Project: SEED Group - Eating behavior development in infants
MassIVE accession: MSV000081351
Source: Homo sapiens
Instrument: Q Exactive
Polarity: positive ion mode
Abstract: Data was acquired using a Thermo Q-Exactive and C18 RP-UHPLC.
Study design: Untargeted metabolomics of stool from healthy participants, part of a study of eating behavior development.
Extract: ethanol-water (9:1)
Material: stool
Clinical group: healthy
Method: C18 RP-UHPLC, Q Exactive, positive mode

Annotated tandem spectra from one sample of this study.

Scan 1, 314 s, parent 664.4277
[103.0389,100] <C4H7O3+>, [87.0441,45] <C4H7O2+>, [89.0597,25] <C4H9O2+>, [147.0804,16] <C10H11O+>, [133.0859,16], [69.0701,15] <C5H9+>, [131.0703,12] <C6H11O3+>, [161.0960,12] <C11H13O+>, [121.0647,11] <C8H9O+>, [133.0648,10] <C9H9O+>, [147.0653,10] <C6H11O4+>, [289.2154,10] <C19H29O2+>, [205.1224,8] <C13H17O2+>, [165.0909,8] <C10H13O2+>, [175.0965,7] <C8H15O4+>, [175.1119,7] <C12H15O+>, [245.1898,7] <C17H25O+>, [83.0856,6] <C6H11+>
Best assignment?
Likely formula C33H58O12 ([M+NH4]+, ion C33H62NO12+).

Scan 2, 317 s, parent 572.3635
[171.1379,100] <C10H19O2+>, [89.0596,11] <C4H9O2+>, [126.0218,10], [103.0390,9] <C4H7O3+>, [81.0700,7] <C6H9+>, [133.0860,7], [95.0855,5] <C7H11+>, [87.0440,5] <C4H7O2+>, [109.1011,5] <C8H13+>, [172.1413,4], [67.0545,4], [133.1010,4], [93.0698,4], [57.0703,4], [69.0702,4], [119.0854,3], [397.2366,3], [121.1013,3]
What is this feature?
Likely formula C26H50O12 ([M+NH4]+, ion C26H54NO12+).
Candidates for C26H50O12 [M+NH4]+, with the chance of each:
- CCCCCCCC(=O)OCCOCCOCCOCCOCCOCCOCCOCCOCC(=O)O: 46%
- CCCCC(CC)C(=O)OCCOCCOCCOCCOCCOCCOCCOCCOCC(=O)O: 10%
- not listed: 44%

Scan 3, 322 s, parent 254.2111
[208.1696,100] <C13H22NO+ loss of C2H6O>, [236.2008,96] <C15H26NO+ loss of H2O>, [110.0600,27] <C6H8NO+ loss of C9H20O>, [208.2025,11], [180.1745,10] <C12H22N+ loss of C3H6O2>, [237.2040,8], [209.1730,7], [254.2112,6] <C15H28NO2+ (precursor)>, [95.0855,4] <C7H11+ loss of C8H17NO2>, [124.0756,4], [81.0700,4], [93.0698,3], [69.0702,3], [107.0855,3], [202.0948,3], [96.0443,3], [83.0856,2], [135.1167,2]
What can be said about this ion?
Composition C15H28NO2+; not identified further.

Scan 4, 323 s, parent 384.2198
[384.2201,100] <C20H34NO4S+ (precursor)>, [132.0113,76] <C4H6NO2S+>, [310.1826,64] <C17H28NO2S+ loss of C3H6O2>, [338.2143,63] <C19H32NO2S+ loss of CH2O2>, [130.0862,32] <C6H12NO2+>, [264.1776,18] <C16H26NS+ loss of C4H8O4>, [189.1636,16] <C14H21+ loss of C6H13NO4S>, [119.0854,14] <C9H11+>, [86.0059,14] <C3H4NS+>, [81.0699,13] <C6H9+>, [95.0854,13] <C7H11+>, [93.0698,11] <C7H9+>, [67.0545,11] <C5H7+>, [105.0698,10] <C8H9+>, [206.0480,9] <C7H12NO4S+ loss of C13H22>, [69.0701,9] <C5H9+>, [91.0541,8] <C7H7+>, [79.0543,8] <C6H7+>
What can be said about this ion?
Likely formula C20H33NO4S ([M+H]+, ion C20H34NO4S+).

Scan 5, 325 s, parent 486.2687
[95.0491,100] <C6H7O+>, [162.1124,83] <C7H16NO3+>, [229.1588,50] <C16H21O+>, [417.1622,47], [145.1010,42] <C11H13+>, [95.0854,38] <C7H11+>, [119.0856,37] <C9H11+>, [81.0701,36] <C6H9+>, [171.1169,30] <C13H15+>, [185.1323,29] <C14H17+>, [107.0854,27] <C8H11+>, [93.0700,26] <C7H9+>, [159.1168,24] <C12H15+>, [131.0857,23] <C10H11+>, [147.0804,23] <C10H11O+>, [129.0697,23] <C10H9+>, [67.0545,22] <C5H7+>, [169.1011,21] <C13H13+>
Annotation?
Composition C24H40NO9+; not identified further.

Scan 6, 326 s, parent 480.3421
[480.3434,100] <C26H46N3O5+ (precursor)>, [110.0712,68] <C5H8N3+>, [156.0768,35] <C6H10N3O2+>, [81.0700,25] <C6H9+>, [95.0855,21] <C7H11+>, [434.3381,18] <C25H44N3O3+ loss of CH2O2>, [405.1617,16], [137.0596,16] <C8H9O2+>, [109.1012,16] <C8H13+>, [406.1651,15], [93.0699,14] <C7H9+>, [85.0648,12] <C5H9O+>, [121.1011,12], [67.0545,12] <C5H7+>, [161.1326,11] <C12H17+>, [107.0854,11] <C8H11+>, [133.1012,10], [165.0909,9] <C10H13O2+>
What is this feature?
Level 4: C26H45N3O5 | [M+H]+.

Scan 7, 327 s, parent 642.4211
[151.0753,100] <C9H11O2+>, [191.1065,34] <C12H15O2+>, [205.1224,16] <C13H17O2+>, [177.0909,11] <C11H13O2+>, [175.0754,11] <C11H11O2+>, [413.3437,9] <C28H45O2+>, [95.0854,8] <C7H11+>, [81.0699,7] <C6H9+>, [165.0909,6] <C10H13O2+>, [109.1012,6] <C8H13+>, [291.0858,5] <C15H15O6+>, [152.0788,5], [69.0702,5] <C5H9+>, [123.1168,5] <C9H15+>, [83.0856,4] <C6H11+>, [89.0597,4], [111.1168,4], [447.3448,4]
Which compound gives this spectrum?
Likely formula C34H56O10 ([M+NH4]+, ion C34H60NO10+).

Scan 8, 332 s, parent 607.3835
[151.0753,100] <C9H11O2+>, [191.1065,31] <C12H15O2+>, [205.1222,14] <C13H17O2+>, [175.0754,12] <C11H11O2+>, [81.0700,8] <C6H9+>, [177.0909,8] <C11H13O2+>, [95.0855,8] <C7H11+>, [217.0861,6] <C13H13O3+>, [165.0911,6] <C10H13O2+>, [109.1012,5] <C8H13+>, [69.0702,5] <C5H9+>, [152.0789,5], [247.0963,4] <C14H15O4+>, [123.1167,4], [83.0856,4], [291.0857,4], [89.0596,4], [85.0284,3]
Annotation?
Composition C34H55O9+; not identified further.
